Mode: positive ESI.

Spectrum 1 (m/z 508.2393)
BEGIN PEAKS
(159.065,100%) (C7H11O4+)
(315.144,29%) (C15H23O7+)
(431.193,23%) (C20H31O10+ (loss of C2H7NO2))
(157.086,20%) (C8H13O3+)
(175.097,14%) (C8H15O4+)
(91.054,10%) (C7H7+)
(111.081,8%) (C7H11O+)
(139.075,8%) (C8H11O2+)
(95.086,8%) (C7H11+)
(93.070,8%) (C7H9+)
(83.086,7%) (C6H11+)
(213.113,6%) (C11H17O4+)
(273.134,6%) (C13H21O6+)
(135.081,6%) (C9H11O+)
(99.044,5%) (C5H7O2+)
(214.127,5%)
(107.086,5%) (C8H11+)
(121.065,5%) (C8H9O+)
(119.086,5%) (C9H11+)
(109.101,5%) (C8H13+)
(105.070,4%)
(83.049,4%)
(133.101,4%)
(117.055,4%)
(161.096,4%)
(79.055,4%)
(179.107,4%)
(145.101,3%)
END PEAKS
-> C22H38NO12+; most likely C22H34O12 as [M+NH4]+. No structure assigned. Likely class: Carboxylic acids and derivatives. Estimated probability 0.98. RT 567 s.

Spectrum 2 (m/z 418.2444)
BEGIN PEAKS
(201.112,100%) (C10H17O4+)
(129.055,58%) (C6H9O3+)
(111.044,45%) (C6H7O2+)
(401.218,29%) (C20H33O8+ (loss of NH3))
(147.065,27%) (C6H11O4+)
(183.102,26%) (C10H15O3+)
(101.060,21%) (C5H9O2+)
(329.160,12%) (C16H25O7+ (loss of C4H11NO))
(255.159,5%) (C14H23O4+)
(83.049,4%) (C5H7O+)
(311.149,4%)
(136.022,3%)
(418.243,2%) (C20H36NO8+ precursor)
(119.086,2%)
(107.086,2%)
(383.214,2%)
(91.054,2%)
(81.070,1%)
(93.070,1%)
(95.086,1%)
(153.091,1%)
(85.065,1%)
(109.101,1%)
(121.101,1%)
(185.133,1%)
END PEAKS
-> Ion formula C20H36NO8+; adduct and structure open. Estimated probability 1.00. RT 573 s.

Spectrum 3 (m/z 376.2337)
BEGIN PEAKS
(135.117,100%) (C10H15+)
(151.096,56%) (C6H15O4+)
(95.086,41%) (C7H11+)
(107.086,32%) (C8H11+)
(89.060,31%) (C4H9O2+)
(191.179,29%) (C14H23+)
(109.101,25%) (C8H13+)
(159.065,25%) (C7H11O4+)
(121.101,25%) (C9H13+)
(153.127,20%) (C10H17O+)
(299.185,19%) (C16H27O5+ (loss of C2H7NO2))
(83.086,16%) (C6H11+)
(133.086,15%) (C6H13O3+)
(93.070,14%) (C7H9+)
(149.133,11%) (C11H17+)
(97.065,9%) (C6H9O+)
(201.148,9%) (C11H21O3+)
(81.070,7%) (C6H9+)
(119.086,7%) (C9H11+)
(209.190,6%) (C14H25O+)
(125.096,5%) (C8H13O+)
(137.132,4%) (C10H17+)
(97.101,4%)
(91.054,3%)
(123.117,3%)
(79.054,3%)
(147.117,3%)
(105.070,3%)
END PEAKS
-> Tentative composition C18H34NO7+. Estimated probability 0.84. RT 580 s.

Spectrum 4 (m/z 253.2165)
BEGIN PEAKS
(141.091,100%) (C8H13O2+)
(253.217,31%) (C16H29O2+ precursor)
(197.154,31%) (C12H21O2+ (loss of C4H8))
(127.075,22%) (C7H11O2+)
(135.117,21%) (C10H15+)
(113.060,16%) (C6H9O2+)
(197.117,13%)
(209.190,12%) (C14H25O+ (loss of C2H4O))
(107.086,11%) (C8H11+)
(169.122,11%) (C10H17O2+ (loss of C6H12))
(83.086,10%) (C6H11+)
(191.180,10%) (C14H23+ (loss of C2H6O2))
(95.086,9%) (C7H11+)
(153.128,9%) (C10H17O+)
(121.101,8%) (C9H13+)
(125.096,8%) (C8H13O+)
(87.044,8%) (C4H7O2+)
(109.101,8%) (C8H13+)
(85.065,6%) (C5H9O+)
(235.170,6%)
(81.070,5%) (C6H9+)
(129.091,5%) (C7H13O2+)
(137.096,5%) (C9H13O+)
(119.086,5%) (C9H11+)
(167.143,4%)
(179.107,4%)
(133.101,4%)
(97.101,4%)
END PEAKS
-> Ion formula C16H29O2+; adduct and structure open. Estimated probability 0.98. RT 581 s.

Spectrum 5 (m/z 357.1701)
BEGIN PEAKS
(203.070,100%) (C12H11O3+)
(93.070,70%) (C7H9+)
(95.086,56%) (C7H11+)
(107.086,55%) (C8H11+)
(297.149,55%) (C19H21O3+ (loss of C2H4O2))
(91.054,48%) (C7H7+)
(81.034,46%) (C5H5O+)
(357.167,44%) (C21H25O5+ precursor)
(131.086,41%) (C10H11+)
(105.070,31%) (C8H9+)
(79.054,31%) (C6H7+)
(133.101,29%) (C10H13+)
(203.106,28%) (C13H15O2+)
(109.101,28%) (C8H13+)
(121.101,26%) (C9H13+)
(185.096,26%) (C13H13O+)
(157.101,26%) (C12H13+)
(189.055,24%) (C11H9O3+)
(81.070,24%) (C6H9+)
(133.065,23%) (C9H9O+)
(279.139,23%) (C19H19O2+ (loss of C2H6O3))
(339.161,22%)
(149.096,22%) (C10H13O+)
(129.070,21%) (C10H9+)
(119.049,21%) (C8H7O+)
(119.086,21%) (C9H11+)
(95.049,20%) (C6H7O+)
(183.116,19%) (C14H15+)
END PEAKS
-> Ion formula C21H25O5+; adduct and structure open. Estimated probability 1.00. RT 581 s.

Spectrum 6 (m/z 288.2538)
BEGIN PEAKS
(106.086,100%) (C4H12NO2+)
(88.076,52%) (C4H10NO+)
(135.117,37%) (C10H15+)
(95.086,29%) (C7H11+)
(227.201,25%) (C14H27O2+ (loss of C2H7NO))
(109.101,19%) (C8H13+)
(153.128,16%) (C10H17O+)
(288.255,12%) (C16H34NO3+ precursor)
(107.086,11%) (C8H11+)
(191.179,9%) (C14H23+ (loss of C2H11NO3))
(121.101,8%) (C9H13+)
(83.086,7%) (C6H11+)
(97.065,7%) (C6H9O+)
(209.190,5%) (C14H25O+ (loss of C2H9NO2))
(93.070,5%) (C7H9+)
(81.070,4%) (C6H9+)
(125.096,4%) (C8H13O+)
(270.243,4%)
(149.133,4%)
(270.193,3%)
(214.132,3%)
(119.086,3%)
(188.115,3%)
(111.081,3%)
(123.117,3%)
(151.149,2%)
(221.153,2%)
(167.144,2%)
END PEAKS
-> Ion formula C16H34NO3+; adduct and structure open. Estimated probability 1.00. RT 582 s.
Candidates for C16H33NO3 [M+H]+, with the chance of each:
Lauryl diethanolamide, CCCCCCCCCCCC(=O)N(CCO)CCO: 12%
N-(1,3-dihydroxy-2-methylpropan-2-yl)dodecanamide, CCCCCCCCCCCC(=O)NC(C)(CO)CO: 3%
not listed: 85%

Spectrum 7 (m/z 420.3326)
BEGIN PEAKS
(135.117,100%) (C10H15+)
(195.123,82%) (C8H19O5+)
(89.060,45%)
(191.180,38%) (C14H23+)
(107.086,29%) (C8H11+)
(95.086,27%) (C7H11+)
(121.101,25%) (C9H13+)
(133.086,24%)
(109.101,18%) (C8H13+)
(151.097,16%) (C6H15O4+)
(83.086,15%) (C6H11+)
(153.128,15%) (C10H17O+)
(93.070,14%) (C7H9+)
(149.133,11%) (C11H17+)
(97.065,7%) (C6H9O+)
(209.190,7%) (C14H25O+)
(119.086,6%) (C9H11+)
(107.070,6%) (C4H11O3+)
(125.096,6%) (C8H13O+)
(177.112,6%)
(81.070,4%)
(91.054,3%)
(123.117,3%)
(258.132,3%)
(111.081,3%)
(97.101,3%)
(105.070,3%)
(79.054,3%)
END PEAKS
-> C22H46NO6+; most likely C22H42O6 as [M+NH4]+. No structure assigned. Estimated probability 0.91. RT 583 s.

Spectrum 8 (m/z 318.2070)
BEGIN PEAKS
(283.169,100%) (C19H23O2+ (loss of H2O + NH3))
(301.180,18%) (C19H25O3+ (loss of NH3))
(171.117,18%) (C13H15+)
(199.112,15%) (C14H15O+)
(185.096,9%) (C13H13O+)
(186.104,9%)
(241.158,7%) (C17H21O+ (loss of C2H7NO2))
(255.175,6%) (C18H23O+ (loss of CH5NO2))
(157.101,5%) (C12H13+)
(227.107,5%)
(163.075,4%) (C10H11O2+)
(119.084,4%)
(282.280,4%)
(300.290,4%)
(181.101,4%)
(159.081,4%)
(171.081,4%)
(213.127,4%)
(241.122,3%)
(197.133,3%)
(265.159,3%)
(187.112,3%)
(225.128,2%)
(161.096,2%)
(135.078,2%)
(133.099,2%)
(143.086,2%)
(175.112,2%)
END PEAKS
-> C19H28NO3+; most likely C19H24O3 as [M+NH4]+. No structure assigned. Estimated probability 0.99. RT 584 s.

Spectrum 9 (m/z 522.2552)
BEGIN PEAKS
(159.065,100%) (C7H11O4+)
(329.160,41%) (C16H25O7+)
(135.081,27%) (C9H11O+)
(445.207,27%) (C21H33O10+ (loss of C2H7NO2))
(189.112,18%) (C9H17O4+)
(171.102,13%) (C9H15O3+)
(125.096,9%) (C8H13O+)
(393.134,9%)
(227.128,8%) (C12H19O4+)
(269.139,8%) (C14H21O5+)
(287.149,7%) (C14H23O6+)
(97.101,6%) (C7H13+)
(153.091,5%) (C9H13O2+)
(109.101,5%) (C8H13+)
(107.086,4%) (C8H11+)
(117.055,4%)
(93.070,3%)
(81.070,2%)
(107.049,2%)
(79.055,2%)
(99.044,2%)
(117.069,1%)
(91.054,1%)
(83.086,1%)
(95.049,1%)
(255.102,1%)
(121.101,1%)
(119.086,1%)
END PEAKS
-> C23H40NO12+; most likely C23H36O12 as [M+NH4]+. No structure assigned. Likely class: Carboxylic acids and derivatives. Estimated probability 0.99. RT 585 s.

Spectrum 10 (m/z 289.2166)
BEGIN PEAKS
(85.065,100%) (C5H9O+)
(289.217,45%) (C19H29O2+ precursor)
(271.206,28%) (C19H27O+ (loss of H2O))
(215.143,23%) (C15H19O+ (loss of C4H10O))
(271.170,12%)
(143.107,11%) (C8H15O2+)
(109.101,11%) (C8H13+)
(187.112,9%) (C13H15O+)
(95.086,8%) (C7H11+)
(145.101,8%) (C11H13+)
(243.175,7%) (C17H23O+ (loss of C2H6O))
(107.086,7%) (C8H11+)
(229.159,7%) (C16H21O+ (loss of C3H8O))
(81.070,7%) (C6H9+)
(159.117,7%) (C12H15+)
(119.086,7%) (C9H11+)
(253.195,7%) (C19H25+ (loss of 2 H2O))
(133.101,6%) (C10H13+)
(229.195,6%) (C17H25+ (loss of C2H4O2))
(173.097,5%) (C12H13O+)
(189.127,5%) (C13H17O+)
(121.102,5%) (C9H13+)
(171.117,5%) (C13H15+)
(159.080,5%) (C11H11O+)
(173.133,5%) (C13H17+)
(121.065,5%) (C8H9O+)
(243.211,5%) (C18H27+ (loss of CH2O2))
(161.097,5%) (C11H13O+)
END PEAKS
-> Ion formula C19H29O2+; adduct and structure open. Estimated probability 1.00. RT 586 s.

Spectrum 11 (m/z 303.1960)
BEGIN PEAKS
(303.196,100%) (C19H27O3+ precursor)
(285.185,64%) (C19H25O2+ (loss of H2O))
(109.101,55%) (C8H13+)
(116.053,48%)
(95.086,39%) (C7H11+)
(257.190,38%) (C18H25O+ (loss of CH2O2))
(93.070,25%) (C7H9+)
(81.070,25%) (C6H9+)
(243.176,24%) (C17H23O+ (loss of C2H4O2))
(88.022,23%)
(105.070,22%) (C8H9+)
(91.054,21%) (C7H7+)
(107.086,21%) (C8H11+)
(119.086,19%) (C9H11+)
(133.101,19%) (C10H13+)
(147.117,18%) (C11H15+)
(197.132,18%) (C15H17+)
(121.102,17%) (C9H13+)
(145.101,17%) (C11H13+)
(267.175,17%) (C19H23O+ (loss of 2 H2O))
(85.065,16%) (C5H9O+)
(239.179,16%) (C18H23+ (loss of CH2O2 + H2O))
(159.117,15%) (C12H15+)
(161.096,15%) (C11H13O+)
(243.138,14%) (C16H19O2+ (loss of C3H8O))
(183.117,14%) (C14H15+)
(169.101,14%) (C13H13+)
(149.096,14%) (C10H13O+)
END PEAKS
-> Ion formula C19H27O3+; adduct and structure open. Estimated probability 1.00. RT 590 s.

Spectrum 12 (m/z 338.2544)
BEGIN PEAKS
(89.060,100%) (C4H9O2+)
(145.122,73%) (C8H17O2+)
(87.044,18%) (C4H7O2+)
(103.039,16%) (C4H7O3+)
(131.107,13%) (C7H15O2+)
(103.075,12%) (C5H11O2+)
(101.096,11%) (C6H13O+)
(203.128,11%)
(338.257,10%) (C16H36NO6+ precursor)
(275.201,9%)
(302.284,8%)
(91.054,8%) (C7H7+)
(303.196,6%)
(117.091,4%)
(99.044,4%)
(83.086,4%)
(257.190,3%)
(285.183,3%)
(210.222,3%)
(88.022,3%)
(107.070,3%)
(95.085,2%)
(215.180,2%)
(107.086,2%)
(131.071,2%)
(109.101,2%)
(243.174,2%)
(321.203,2%)
END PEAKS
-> C16H36NO6+; most likely C16H32O6 as [M+NH4]+. No structure assigned. Estimated probability 0.98. RT 592 s.
Candidates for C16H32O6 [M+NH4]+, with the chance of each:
2-(2-butoxyethoxy)ethyl 2-(2-butoxyethoxy)acetate, CCCCOCCOCCOC(=O)COCCOCCCC: 46%
not listed: 54%

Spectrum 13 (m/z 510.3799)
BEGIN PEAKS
(510.379,100%) (C29H52NO6+ precursor)
(492.369,33%) (C29H50NO5+ (loss of H2O))
(152.071,11%) (C8H10NO2+)
(196.133,10%) (C11H18NO2+)
(474.359,7%) (C29H48NO4+ (loss of 2 H2O))
(133.101,5%) (C10H13+)
(107.086,5%) (C8H11+)
(95.085,5%) (C7H11+)
(93.070,5%) (C7H9+)
(109.102,5%) (C8H13+)
(81.070,4%) (C6H9+)
(91.054,4%) (C7H7+)
(109.065,3%) (C7H9O+)
(145.101,3%) (C11H13+)
(117.055,3%) (C5H9O3+)
(105.070,3%) (C8H9+)
(135.081,3%) (C9H11O+)
(149.096,3%) (C10H13O+)
(123.080,3%) (C8H11O+)
(135.117,3%) (C10H15+)
(151.112,3%) (C10H15O+)
(125.096,3%) (C8H13O+)
(175.112,3%) (C12H15O+)
(159.117,2%) (C12H15+)
(147.117,2%) (C11H15+)
(95.049,2%) (C6H7O+)
(119.086,2%) (C9H11+)
(121.101,2%) (C9H13+)
END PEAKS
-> Ion formula C29H52NO6+; adduct and structure open. Estimated probability 0.95. RT 593 s.

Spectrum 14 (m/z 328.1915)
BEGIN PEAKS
(328.191,100%) (C20H26NO3+ precursor)
(200.107,27%) (C13H14NO+)
(282.186,19%) (C19H24NO+ (loss of CH2O2))
(250.173,9%)
(107.086,5%) (C8H11+)
(212.107,4%) (C14H14NO+)
(121.101,4%) (C9H13+)
(134.097,2%) (C9H12N+)
(81.070,2%) (C6H9+)
(226.123,2%) (C15H16NO+)
(123.117,2%) (C9H15+)
(235.149,2%) (C18H19+ (loss of C2H7NO3))
(133.101,2%) (C10H13+)
(91.054,2%) (C7H7+)
(95.086,2%) (C7H11+)
(265.183,2%)
(93.070,2%) (C7H9+)
(176.107,2%) (C11H14NO+)
(249.165,2%)
(149.096,1%) (C10H13O+)
(264.176,1%) (C19H22N+ (loss of CH2O2 + H2O))
(139.112,1%) (C9H15O+)
(158.097,1%) (C11H12N+)
(125.096,1%)
(97.101,1%)
(149.059,1%)
(293.212,1%)
(109.101,1%)
END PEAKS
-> Ion formula C20H26NO3+; adduct and structure open. Estimated probability 0.99. RT 595 s.

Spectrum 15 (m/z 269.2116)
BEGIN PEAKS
(83.086,100%) (C6H11+)
(151.112,49%) (C10H15O+)
(133.101,31%) (C10H13+)
(169.122,30%) (C10H17O2+)
(187.133,21%) (C10H19O3+ (loss of C6H10))
(109.101,16%) (C8H13+)
(127.112,14%) (C8H15O+)
(93.070,11%) (C7H9+)
(107.086,9%) (C8H11+)
(269.214,8%) (C16H29O3+ precursor)
(123.117,7%) (C9H15+)
(91.054,4%)
(105.070,3%)
(81.070,2%)
(127.075,2%)
(99.044,1%)
(109.065,1%)
(95.086,1%)
(111.081,1%)
(85.065,1%)
END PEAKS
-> Ion formula C16H29O3+; adduct and structure open. Estimated probability 0.99. RT 596 s.

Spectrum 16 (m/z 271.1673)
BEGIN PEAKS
(271.167,100%) (C16H24NaO2+ precursor)
(83.086,17%) (C6H11+)
(159.117,9%) (C12H15+)
(109.101,8%) (C8H13+)
(84.089,7%)
(133.101,7%) (C10H13+)
(95.086,7%) (C7H11+)
(81.070,6%) (C6H9+)
(211.149,6%) (C16H19+ (loss of H5NaO2))
(171.117,6%) (C13H15+)
(221.154,5%) (C14H21O2+ (loss of C2H3Na))
(197.133,5%) (C15H17+ (loss of CH7NaO2))
(107.086,5%) (C8H11+)
(93.070,5%) (C7H9+)
(155.085,5%)
(253.197,5%)
(151.112,5%) (C10H15O+)
(187.112,4%) (C13H15O+ (loss of C3H9NaO))
(119.085,4%) (C9H11+)
(105.070,4%) (C8H9+)
(175.148,4%) (C13H19+ (loss of C3H5NaO2))
(173.133,4%) (C13H17+ (loss of C3H7NaO2))
(183.117,4%) (C14H15+ (loss of C2H9NaO2))
(152.116,3%)
(203.143,3%) (C14H19O+ (loss of C2H5NaO))
(91.054,3%) (C7H7+)
(147.117,3%) (C11H15+)
(121.101,3%) (C9H13+)
END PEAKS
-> Ion formula C16H24NaO2+; adduct and structure open. This ion alone may not settle the call. Estimated probability 0.93. RT 596 s.

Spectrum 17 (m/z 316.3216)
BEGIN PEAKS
(316.322,100%) (C19H42NO2+ precursor)
(106.086,24%)
(88.076,13%)
(155.107,5%)
(95.086,5%) (C7H11+)
(275.162,4%)
(267.196,3%)
(85.102,3%) (C6H13+)
(109.101,2%) (C8H13+)
(169.105,2%)
(137.096,2%)
(119.086,2%)
(149.060,2%)
(150.064,2%)
(93.070,2%) (C7H9+)
(81.070,1%) (C6H9+)
(186.131,1%)
(263.202,1%)
(298.310,1%)
(216.187,1%)
(203.180,1%)
(255.232,1%)
(215.184,1%)
(83.086,1%) (C6H11+)
(161.132,1%)
(107.085,1%) (C8H11+)
(111.081,1%)
(270.190,1%)
END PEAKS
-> Ion formula C19H42NO2+; adduct and structure open. Estimated probability 1.00. RT 597 s.

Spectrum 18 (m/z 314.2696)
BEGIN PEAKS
(214.180,100%) (C12H24NO2+)
(121.065,29%) (C8H9O+)
(161.133,26%) (C12H17+)
(95.086,26%) (C7H11+)
(179.143,23%)
(228.196,16%) (C13H26NO2+ (loss of C5H10O))
(215.165,15%) (C12H23O3+ (loss of C6H13N))
(197.154,13%) (C12H21O2+)
(81.070,12%) (C6H9+)
(103.039,8%) (C4H7O3+)
(131.107,7%) (C7H15O2+)
(109.101,7%) (C8H13+)
(133.101,7%) (C10H13+)
(296.295,7%)
(93.070,7%) (C7H9+)
(83.086,7%) (C6H11+)
(85.065,6%) (C5H9O+)
(135.081,5%) (C9H11O+)
(119.086,5%) (C9H11+)
(175.149,5%)
(97.065,5%) (C6H9O+)
(193.159,5%)
(137.133,4%) (C10H17+)
(100.076,4%)
(97.101,4%)
(121.101,4%)
(135.117,4%)
(139.075,3%)
END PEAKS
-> Ion formula C18H36NO3+; adduct and structure open. Estimated probability 0.91. RT 598 s.

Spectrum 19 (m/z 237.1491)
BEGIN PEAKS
(237.149,100%) (C14H21O3+ precursor)
(153.091,45%)
(219.138,34%) (C14H19O2+ (loss of H2O))
(161.133,26%) (C12H17+ (loss of C2H4O3))
(209.154,22%)
(107.086,20%) (C8H11+)
(179.143,19%) (C12H19O+ (loss of C2H2O2))
(173.133,18%) (C13H17+ (loss of CH2O2 + H2O))
(159.117,17%) (C12H15+ (loss of C2H6O3))
(95.086,17%) (C7H11+)
(175.148,17%) (C13H19+ (loss of CH2O3))
(201.164,16%)
(109.101,16%) (C8H13+)
(81.070,15%) (C6H9+)
(121.101,15%) (C9H13+)
(119.086,15%) (C9H11+)
(145.101,14%) (C11H13+ (loss of C3H8O3))
(93.070,14%) (C7H9+)
(127.076,14%)
(135.081,12%) (C9H11O+)
(123.081,12%) (C8H11O+)
(105.070,12%) (C8H9+)
(191.143,12%) (C13H19O+ (loss of CH2O2))
(219.174,11%)
(109.065,10%) (C7H9O+)
(135.117,10%) (C10H15+)
(133.101,10%) (C10H13+)
(83.086,9%) (C6H11+)
END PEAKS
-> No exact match. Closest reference: 6-Oxocativic acid, CC1=CC(=O)C2C(C)(C)CCCC2(C)C1CCC(C)CC(=O)O ([M+H]+ 321.2424), shifted by -84.0939 (-C6H12). Likely C14H20O3, observed as [M+H]+. The scaffold is a hypothesis. RT 599 s.

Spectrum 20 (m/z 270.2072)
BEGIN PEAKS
(91.054,100%) (C7H7+)
(87.044,18%) (C4H7O2+)
(89.060,7%)
(161.118,3%)
(130.086,2%)
(229.087,2%)
(253.180,2%)
(179.071,2%)
(83.086,2%)
(81.070,1%)
END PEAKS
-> Ion formula C15H28NO3+; adduct and structure open. Estimated probability 0.99. RT 601 s.

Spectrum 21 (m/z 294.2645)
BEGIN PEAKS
(89.060,100%)
(151.097,77%) (C6H15O4+)
(133.086,28%)
(277.238,23%) (C15H33O4+ (loss of NH3))
(85.101,19%) (C6H13+)
(107.070,6%) (C4H11O3+)
(215.201,3%)
(248.201,3%)
(93.070,2%)
(107.086,2%)
(127.148,2%)
(81.070,2%)
(95.086,2%)
(125.096,1%)
(171.175,1%)
(87.044,1%)
(171.138,1%)
(121.101,1%)
(276.204,1%)
END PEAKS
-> C15H36NO4+; most likely C15H32O4 as [M+NH4]+. No structure assigned. Likely class: Organooxygen compounds. Estimated probability 0.99. RT 602 s.
Candidates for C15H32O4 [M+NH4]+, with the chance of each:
2-[2-(2-nonoxyethoxy)ethoxy]ethanol, CCCCCCCCCOCCOCCOCCO: 45%
2-[2-[2-(7-methyloctoxy)ethoxy]ethoxy]ethanol, CC(C)CCCCCCOCCOCCOCCO: 4%
not listed: 51%

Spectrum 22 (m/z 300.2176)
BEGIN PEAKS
(156.139,100%) (C9H18NO+)
(127.112,82%) (C8H15O+)
(173.117,57%) (C9H17O3+)
(109.101,55%) (C8H13+)
(172.133,50%) (C9H18NO2+)
(139.112,44%) (C9H15O+)
(103.076,43%) (C5H11O2+)
(155.107,21%) (C9H15O2+)
(283.227,20%)
(91.054,16%) (C7H7+)
(121.101,15%) (C9H13+)
(81.070,13%) (C6H9+)
(111.117,11%) (C8H15+)
(97.101,11%) (C7H13+)
(95.086,10%) (C7H11+)
(174.149,9%) (C9H20NO2+)
(93.070,8%) (C7H9+)
(97.065,7%) (C6H9O+)
(119.086,6%) (C9H11+)
(254.198,6%)
(137.096,6%) (C9H13O+)
(87.044,6%) (C4H7O2+)
(100.076,5%) (C5H10NO+)
(83.086,5%) (C6H11+)
(265.216,5%)
(121.065,4%)
(107.086,4%)
(228.196,3%)
END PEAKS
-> Ion formula C16H30NO4+; adduct and structure open. Estimated probability 0.97. RT 604 s.

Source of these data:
Source given for the study: environmental samples
Acquired on: Q Exactive
Study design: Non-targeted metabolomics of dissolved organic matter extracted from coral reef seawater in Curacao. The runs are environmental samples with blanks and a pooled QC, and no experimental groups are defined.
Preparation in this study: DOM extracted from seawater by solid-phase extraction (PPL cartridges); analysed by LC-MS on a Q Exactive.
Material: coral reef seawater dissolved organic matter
Method: Q Exactive LC-MS
Extract: solid-phase extraction (PPL)
Setting: coral reef
Project: DOM - Curacao Coral Reef
